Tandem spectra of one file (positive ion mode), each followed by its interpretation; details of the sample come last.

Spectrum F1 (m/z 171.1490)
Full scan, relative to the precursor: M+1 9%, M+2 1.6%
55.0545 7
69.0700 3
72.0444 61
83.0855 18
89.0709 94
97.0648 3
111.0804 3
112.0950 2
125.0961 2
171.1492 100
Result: C9H19N2O+; most likely C9H18N2O as [M+H]+. No structure assigned. Estimated probability 0.90. RT = 2204 s.
Fragment ions: 55.0545 = C4H7+ (C5H12N2O lost) | 72.0444 = C3H6NO+ (C6H13N lost) | 83.0855 = C6H11+ (C3H8N2O lost) | 89.0709 = C3H9N2O+ (C6H10 lost) | 171.1492 = C9H19N2O+ (precursor)
Candidates for C9H18N2O [M+H]+, with the chance of each: 3-Cyclohexyl-1,1-dimethylurea, CN(C)C(=O)NC1CCCCC1 0.28 | none of these 0.72

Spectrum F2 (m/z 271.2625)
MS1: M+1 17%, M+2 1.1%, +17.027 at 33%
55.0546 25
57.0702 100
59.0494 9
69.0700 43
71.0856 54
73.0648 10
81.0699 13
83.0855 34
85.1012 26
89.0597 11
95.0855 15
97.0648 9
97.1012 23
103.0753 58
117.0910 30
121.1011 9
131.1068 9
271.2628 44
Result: The ion is C17H35O2+. Class: Fatty Acyls. Estimated probability 1.00. RT = 2207 s.
Fragment ions: 55.0546 = C4H7+ | 57.0702 = C4H9+ | 59.0494 = C3H7O+ | 69.0700 = C5H9+ | 71.0856 = C5H11+ | 73.0648 = C4H9O+ (C13H26O lost) | 81.0699 = C6H9+ (C11H26O2 lost) | 83.0855 = C6H11+ (C11H24O2 lost) | 85.1012 = C6H13+ (C11H22O2 lost) | 95.0855 = C7H11+ (C10H24O2 lost) | 97.0648 = C6H9O+ (C11H26O lost) | 97.1012 = C7H13+ (C10H22O2 lost) | 103.0753 = C5H11O2+ (C12H24 lost) | 117.0910 = C6H13O2+ (C11H22 lost) | 121.1011 = C9H13+ (C8H22O2 lost) | 131.1068 = C7H15O2+ (C10H20 lost) | 271.2628 = C17H35O2+ (precursor)

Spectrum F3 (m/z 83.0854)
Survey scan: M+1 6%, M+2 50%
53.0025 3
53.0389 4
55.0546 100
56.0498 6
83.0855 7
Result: The ion is C6H11+. Possibly formed in the source. Estimated probability 0.99. RT = 2207 s.
Fragment ions: 55.0546 = C4H7+ (C2H4 lost) | 83.0855 = C6H11+ (precursor)

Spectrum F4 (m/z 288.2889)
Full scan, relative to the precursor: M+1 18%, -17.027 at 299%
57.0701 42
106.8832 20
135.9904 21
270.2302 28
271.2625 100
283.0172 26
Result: The ion is C17H38NO2+. Estimated probability 1.00. RT = 2208 s.
Fragment ions: 57.0701 = C4H9+ | 271.2625 = C17H35O2+ (NH3 lost)
Candidates for C17H34O2 [M+NH4]+, with the chance of each: FA 17:0, CCCCCCCCCCCCCCCCC(=O)O 0.49 | none of these 0.51

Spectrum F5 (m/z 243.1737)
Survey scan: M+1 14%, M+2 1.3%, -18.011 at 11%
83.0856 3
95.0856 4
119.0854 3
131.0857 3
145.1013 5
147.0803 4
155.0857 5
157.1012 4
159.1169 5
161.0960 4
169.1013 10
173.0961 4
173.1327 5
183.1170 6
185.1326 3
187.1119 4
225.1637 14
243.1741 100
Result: The ion is C17H23O+. Estimated probability 1.00. RT = 2208 s.
Fragment ions: 83.0856 = C6H11+ (C11H12O lost) | 95.0856 = C7H11+ (C10H12O lost) | 119.0854 = C9H11+ (C8H12O lost) | 131.0857 = C10H11+ (C7H12O lost) | 145.1013 = C11H13+ (C6H10O lost) | 147.0803 = C10H11O+ (C7H12 lost) | 155.0857 = C12H11+ (C5H12O lost) | 157.1012 = C12H13+ (C5H10O lost) | 159.1169 = C12H15+ (C5H8O lost) | 161.0960 = C11H13O+ (C6H10 lost) | 169.1013 = C13H13+ (C4H10O lost) | 173.0961 = C12H13O+ (C5H10 lost) | 173.1327 = C13H17+ (C4H6O lost) | 183.1170 = C14H15+ (C3H8O lost) | 185.1326 = C14H17+ (C3H6O lost) | 187.1119 = C13H15O+ (C4H8 lost) | 225.1637 = C17H21+ (H2O lost) | 243.1741 = C17H23O+ (precursor)
Candidates, with the chance of each: falcarindiol, C=CC(O)C#CC#CC(O)C=CCCCCCCC as [M+H-H2O]+ 0.08 | 1,1,4a,6-tetramethyl-2,3,4,9a-tetrahydrofluoren-9-one, Cc1ccc2c(c1)C1(C)CCCC(C)(C)C1C2=O as [M+H]+ 0.05 | none of these 0.87

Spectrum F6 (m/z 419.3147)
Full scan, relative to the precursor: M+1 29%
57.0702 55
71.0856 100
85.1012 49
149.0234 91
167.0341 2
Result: The ion is best explained as C26H43O4+. RT = 2210 s.
Fragment ions: 57.0702 = C4H9+ | 71.0856 = C5H11+ | 85.1012 = C6H13+ | 149.0234 = C8H5O3+

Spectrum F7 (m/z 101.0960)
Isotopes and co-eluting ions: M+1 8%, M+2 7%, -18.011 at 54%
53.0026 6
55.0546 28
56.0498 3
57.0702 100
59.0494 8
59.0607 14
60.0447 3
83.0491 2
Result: C6H13O+; most likely C6H12O as [M+H]+. No structure assigned. Class: Organooxygen compounds. Estimated probability 0.91. RT = 2212 s.
Fragment ions: 55.0546 = C4H7+ (C2H6O lost) | 57.0702 = C4H9+ (C2H4O lost) | 59.0494 = C3H7O+ (C3H6 lost)
Candidates, with the chance of each: n-Butyl vinyl ether, C=COCCCC as [M+H]+ 0.16 | 2-Butoxyethanol, CCCCOCCO as [M+H-H2O]+ 0.04 | 1-ethenoxy-2-methylpropane, C=COCC(C)C as [M+H]+ 0.04 | 3-methylpentanal, CCC(C)CC=O as [M+H]+ 0.03 | 3,3-Dimethylbutyraldehyde, CC(C)(C)CC=O as [M+H]+ 0.03 | none of these 0.70

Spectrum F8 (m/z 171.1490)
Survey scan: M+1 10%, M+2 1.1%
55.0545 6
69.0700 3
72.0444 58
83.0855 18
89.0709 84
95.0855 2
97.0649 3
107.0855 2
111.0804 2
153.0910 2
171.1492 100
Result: C9H19N2O+; most likely C9H18N2O as [M+H]+. No structure assigned. Estimated probability 0.90. RT = 2212 s.
Fragment ions: 55.0545 = C4H7+ (C5H12N2O lost) | 72.0444 = C3H6NO+ (C6H13N lost) | 83.0855 = C6H11+ (C3H8N2O lost) | 89.0709 = C3H9N2O+ (C6H10 lost) | 171.1492 = C9H19N2O+ (precursor)
Candidates for C9H18N2O [M+H]+, with the chance of each: 3-Cyclohexyl-1,1-dimethylurea, CN(C)C(=O)NC1CCCCC1 0.28 | none of these 0.72

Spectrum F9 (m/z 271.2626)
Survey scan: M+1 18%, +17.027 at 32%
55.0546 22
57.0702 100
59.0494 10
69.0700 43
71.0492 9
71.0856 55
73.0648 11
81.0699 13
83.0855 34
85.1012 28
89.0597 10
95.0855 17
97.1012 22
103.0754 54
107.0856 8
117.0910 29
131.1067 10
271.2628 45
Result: The ion is C17H35O2+. Estimated probability 1.00. RT = 2214 s.
Fragment ions: 55.0546 = C4H7+ | 57.0702 = C4H9+ | 59.0494 = C3H7O+ | 69.0700 = C5H9+ | 71.0492 = C4H7O+ | 71.0856 = C5H11+ | 73.0648 = C4H9O+ (C13H26O lost) | 81.0699 = C6H9+ (C11H26O2 lost) | 83.0855 = C6H11+ (C11H24O2 lost) | 85.1012 = C6H13+ (C11H22O2 lost) | 95.0855 = C7H11+ (C10H24O2 lost) | 97.1012 = C7H13+ (C10H22O2 lost) | 103.0754 = C5H11O2+ (C12H24 lost) | 107.0856 = C8H11+ (C9H24O2 lost) | 117.0910 = C6H13O2+ (C11H22 lost) | 131.1067 = C7H15O2+ (C10H20 lost) | 271.2628 = C17H35O2+ (precursor)

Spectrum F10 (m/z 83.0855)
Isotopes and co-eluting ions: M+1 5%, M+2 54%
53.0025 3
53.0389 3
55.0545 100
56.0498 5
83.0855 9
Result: The ion is C6H11+. Possibly formed in the source. Estimated probability 0.99. RT = 2214 s.
Fragment ions: 55.0545 = C4H7+ (C2H4 lost) | 83.0855 = C6H11+ (precursor)

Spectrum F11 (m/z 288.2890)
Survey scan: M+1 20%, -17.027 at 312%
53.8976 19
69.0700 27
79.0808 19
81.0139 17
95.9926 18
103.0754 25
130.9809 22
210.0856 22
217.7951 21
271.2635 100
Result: The ion is C17H38NO2+. Estimated probability 0.98. RT = 2215 s.
Fragment ions: 69.0700 = C5H9+ | 103.0754 = C5H11O2+ (C12H27N lost) | 271.2635 = C17H35O2+ (NH3 lost)
Candidates for C17H34O2 [M+NH4]+, with the chance of each: FA 17:0, CCCCCCCCCCCCCCCCC(=O)O 0.45 | dodecyl 3-methylbutanoate, CCCCCCCCCCCCOC(=O)CC(C)C 0.04 | none of these 0.51

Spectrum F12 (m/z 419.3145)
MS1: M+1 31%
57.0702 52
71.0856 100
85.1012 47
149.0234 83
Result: Formula only (level 4): ion C26H43O4+; adduct uncertain. RT = 2217 s.
Fragment ions: 57.0702 = C4H9+ | 71.0856 = C5H11+ | 85.1012 = C6H13+ | 149.0234 = C8H5O3+

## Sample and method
Instrument: Thermo Exactive Plus Orbitrap
Run details: run type: blank; method: HILIC, positive mode
Dataset: Innate immune and metabolic signaling retain damaged mitochondria at cell membranes for mitoxyperilysis
Repository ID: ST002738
